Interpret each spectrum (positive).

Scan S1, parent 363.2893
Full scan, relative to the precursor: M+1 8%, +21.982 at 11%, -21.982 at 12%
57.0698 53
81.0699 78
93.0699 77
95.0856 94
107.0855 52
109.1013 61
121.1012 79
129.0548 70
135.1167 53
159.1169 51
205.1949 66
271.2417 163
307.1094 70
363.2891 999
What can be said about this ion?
Tentative composition C23H39O3+. It comes off at 4.5 min. CE 23.
Peaks:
363.2891 precursor
271.2417 C20H31+ (C3H8O3 lost)
205.1949 C15H25+
159.1169 C12H15+
135.1167 C10H15+
129.0548 C6H9O3+
121.1012 C9H13+
109.1013 C8H13+
107.0855 C8H11+
95.0856 C7H11+
93.0699 C7H9+
81.0699 C6H9+
57.0698 C4H9+

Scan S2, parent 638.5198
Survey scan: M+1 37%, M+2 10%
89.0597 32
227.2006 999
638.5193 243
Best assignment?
Tentative composition C34H72NO9+. It comes off at 5.8 min. CE 23.
Peaks:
638.5193 precursor
227.2006 C14H27O2+

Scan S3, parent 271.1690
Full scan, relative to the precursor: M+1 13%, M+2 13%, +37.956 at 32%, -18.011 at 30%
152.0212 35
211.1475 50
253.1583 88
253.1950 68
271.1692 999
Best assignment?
Composition C18H23O2+; not identified further. It comes off at 2.5 min. CE 23.
Candidates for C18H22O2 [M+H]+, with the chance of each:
Trenbolone, CC12C=CC3=C4CCC(=O)C=C4CCC3C1CCC2O: 0.34
Dienedione, CC12CCC3=C4CCC(=O)C=C4CCC3C1CCC2=O: 0.04
CC12CC=C3C4CCC(=O)CC4=CCC3C1CCC2=O: 0.03
not listed: 0.59
Peaks:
271.1692 precursor
253.1583 C18H21O+ (H2O lost)
211.1475 C16H19+ (C2H4O2 lost)

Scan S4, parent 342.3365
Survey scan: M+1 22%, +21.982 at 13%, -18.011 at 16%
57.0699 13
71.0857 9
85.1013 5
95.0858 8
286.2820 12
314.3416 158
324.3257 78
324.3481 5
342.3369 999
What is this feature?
Ion C21H44NO2+, likely [M+H]+ of C21H43NO2; structure open. It comes off at 5.7 min. CE 23.
Peaks:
342.3369 precursor
324.3257 C21H42NO+ (H2O lost)
314.3416 C20H44NO+ (CO lost)
95.0858 C7H11+
71.0857 C5H11+
57.0699 C4H9+

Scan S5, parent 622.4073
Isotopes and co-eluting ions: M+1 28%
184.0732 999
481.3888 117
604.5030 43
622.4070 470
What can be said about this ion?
Composition C31H61NO9P+; not identified further. Class: Glycerophospholipids. It comes off at 5.2 min. CE 23.
Peaks:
622.4070 precursor
481.3888 C29H53O5+
184.0732 C5H15NO4P+

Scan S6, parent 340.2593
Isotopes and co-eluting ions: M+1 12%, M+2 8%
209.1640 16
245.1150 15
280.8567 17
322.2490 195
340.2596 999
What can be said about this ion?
Composition C18H34N3O3+; not identified further. It comes off at 1.6 min. CE 23.
Peaks:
340.2596 precursor
322.2490 C18H32N3O2+ (H2O lost)
209.1640 C12H21N2O+

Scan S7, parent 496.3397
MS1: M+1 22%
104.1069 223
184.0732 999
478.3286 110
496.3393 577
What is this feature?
Composition C24H51NO7P+; not identified further. Class: Glycerophospholipids. It comes off at 4.5 min. CE 23.
Peaks:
496.3393 precursor
478.3286 C24H49NO6P+ (H2O lost)
184.0732 C5H15NO4P+
104.1069 C5H14NO+

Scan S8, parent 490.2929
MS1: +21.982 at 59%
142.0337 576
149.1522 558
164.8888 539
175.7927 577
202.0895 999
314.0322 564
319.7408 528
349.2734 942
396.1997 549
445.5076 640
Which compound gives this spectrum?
Level 3: LPE 19:3 | C24H44NO7P | [M+H]+. It comes off at 4.4 min. CE 23.
Peaks:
349.2734 C22H37O3+

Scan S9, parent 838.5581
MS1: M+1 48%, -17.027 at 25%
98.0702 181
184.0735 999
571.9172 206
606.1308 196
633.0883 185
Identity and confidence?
Composition C46H81NO10P+; not identified further. Class: Glycerophospholipids. It comes off at 6.2 min. CE 23.
Candidates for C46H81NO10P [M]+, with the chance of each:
CCCCCc1oc(CCCCCCCCC(=O)OCC(COP(=O)(O)OCC[N+](C)(C)C)OC(=O)CCCCCCCCc2oc(CCC)c(C)c2C)c(C)c1C: 0.07
not listed: 0.93
Peaks:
184.0735 C5H15NO4P+

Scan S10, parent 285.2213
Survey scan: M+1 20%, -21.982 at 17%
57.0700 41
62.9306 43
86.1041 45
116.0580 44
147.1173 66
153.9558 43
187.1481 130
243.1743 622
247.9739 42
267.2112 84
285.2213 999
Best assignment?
Composition C20H29O+; not identified further. Class: Prenol lipids. It comes off at 4.7 min. CE 23.
Peaks:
285.2213 precursor
267.2112 C20H27+ (H2O lost)
243.1743 C17H23O+ (C3H6 lost)
187.1481 C14H19+ (C6H10O lost)
147.1173 C11H15+
57.0700 C4H9+

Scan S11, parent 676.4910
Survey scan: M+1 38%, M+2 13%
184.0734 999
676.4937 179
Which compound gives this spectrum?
PC 28:1, C36H70NO8P, [M+H]+; phosphatidylcholine by its class-specific fragments. Sum composition; the individual chains are not resolved. It comes off at 6.2 min. CE 23.
Peaks:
676.4937 precursor
184.0734 C5H15NO4P+

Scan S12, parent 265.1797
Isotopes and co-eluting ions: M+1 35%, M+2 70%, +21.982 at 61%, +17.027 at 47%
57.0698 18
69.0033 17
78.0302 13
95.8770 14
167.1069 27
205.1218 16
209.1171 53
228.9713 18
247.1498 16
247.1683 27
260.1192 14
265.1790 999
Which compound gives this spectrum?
Composition C16H25O3+; not identified further. It comes off at 2.0 min. CE 23.
Peaks:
265.1790 precursor
247.1683 C16H23O2+ (H2O lost)
209.1171 C12H17O3+ (C4H8 lost)
205.1218 C13H17O2+ (C3H8O lost)
167.1069 C10H15O2+ (C6H10O lost)
57.0698 C4H9+

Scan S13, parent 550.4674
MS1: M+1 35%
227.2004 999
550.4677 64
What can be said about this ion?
Formula only (level 4): C30H60O7, [M+NH4]+. It comes off at 5.9 min. CE 23.
Peaks:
550.4677 precursor
227.2004 C14H27O2+

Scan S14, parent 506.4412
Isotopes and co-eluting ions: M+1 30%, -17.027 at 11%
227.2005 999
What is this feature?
Tentative composition C28H60NO6+. It comes off at 6.1 min. CE 23.
Peaks:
227.2005 C14H27O2+

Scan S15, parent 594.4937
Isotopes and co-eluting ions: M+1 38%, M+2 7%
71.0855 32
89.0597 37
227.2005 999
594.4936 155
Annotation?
Best formula C32H64O8 as [M+NH4]+; not identified further. It comes off at 5.9 min. CE 23.
Peaks:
594.4936 precursor
227.2005 C14H27O2+

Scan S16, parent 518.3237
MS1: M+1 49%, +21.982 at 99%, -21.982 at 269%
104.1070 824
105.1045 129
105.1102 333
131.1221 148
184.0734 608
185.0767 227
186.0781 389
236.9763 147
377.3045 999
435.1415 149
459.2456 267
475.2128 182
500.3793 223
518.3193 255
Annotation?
Composition C26H49NO7P+; not identified further. Class: Glycerophospholipids. It comes off at 4.8 min. CE 23.
Peaks:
518.3193 precursor
377.3045 C24H41O3+
184.0734 C5H15NO4P+
104.1070 C5H14NO+

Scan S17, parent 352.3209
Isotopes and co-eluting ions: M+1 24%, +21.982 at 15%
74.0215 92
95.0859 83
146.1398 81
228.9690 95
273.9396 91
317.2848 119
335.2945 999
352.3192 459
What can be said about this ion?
Composition C22H42NO2+; not identified further. It comes off at 4.6 min. CE 23.
Peaks:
352.3192 precursor
335.2945 C22H39O2+ (NH3 lost)
317.2848 C22H37O+ (H2O + NH3 lost)
95.0859 C7H11+

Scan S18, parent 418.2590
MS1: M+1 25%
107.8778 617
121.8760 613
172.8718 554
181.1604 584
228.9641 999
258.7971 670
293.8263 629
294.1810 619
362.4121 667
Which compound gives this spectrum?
Unassigned. It comes off at 4.0 min. CE 23.

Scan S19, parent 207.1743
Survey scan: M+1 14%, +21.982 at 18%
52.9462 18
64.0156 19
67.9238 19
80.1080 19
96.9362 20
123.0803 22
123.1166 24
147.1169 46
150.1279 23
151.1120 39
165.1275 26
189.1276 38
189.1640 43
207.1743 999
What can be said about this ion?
Composition C14H23O+; not identified further. It comes off at 2.2 min. CE 23.
Candidates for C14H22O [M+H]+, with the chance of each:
Etaspirene, CCC1=CCCC(C)(C)C12C=CC(C)O2: 0.08
1,2,6-trimethyltricyclo[5.3.1.02,6]undecan-8-one, CC12CCC(=O)C(C1)C1(C)CCCC21C: 0.08
Cashmeran, CC1C(C)(C)C2=C(C(=O)CCC2)C1(C)C: 0.05
not listed: 0.79
Peaks:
207.1743 precursor
189.1640 C14H21+ (H2O lost)
165.1275 C11H17O+ (C3H6 lost)
151.1120 C10H15O+ (C4H8 lost)
147.1169 C11H15+ (C3H8O lost)
123.1166 C9H15+ (C5H8O lost)
123.0803 C8H11O+ (C6H12 lost)

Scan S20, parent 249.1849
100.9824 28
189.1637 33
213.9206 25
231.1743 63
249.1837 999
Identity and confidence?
Composition C16H25O2+; not identified further. It comes off at 2.2 min. CE 23.
Candidates, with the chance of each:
CC1(C)CCCC2(C)C1CC(O)C1(C)OC(=O)CC21 as [M+H-H2O]+: 0.15
2,4,6-tri(propan-2-yl)benzoic acid, CC(C)c1cc(C(C)C)c(C(=O)O)c(C(C)C)c1 as [M+H]+: 0.06
COC(=O)C1(C)CC2C3CC4CC(C3)C(C1)C2C4 as [M+H]+: 0.04
not listed: 0.75
Peaks:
249.1837 precursor
231.1743 C16H23O+ (H2O lost)
189.1637 C14H21+ (C2H4O2 lost)

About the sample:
Organism or sample type: Homo sapiens
Instrument: Thermo Orbitrap Exploris 240
Study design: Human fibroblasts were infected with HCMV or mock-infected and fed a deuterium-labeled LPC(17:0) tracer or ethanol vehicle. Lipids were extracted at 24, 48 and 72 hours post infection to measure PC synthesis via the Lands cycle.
Time: 48 hours post infection
Strain: HFF-hTERT fibroblasts
Material: cultured fibroblast cells
Treatment: mock infection
This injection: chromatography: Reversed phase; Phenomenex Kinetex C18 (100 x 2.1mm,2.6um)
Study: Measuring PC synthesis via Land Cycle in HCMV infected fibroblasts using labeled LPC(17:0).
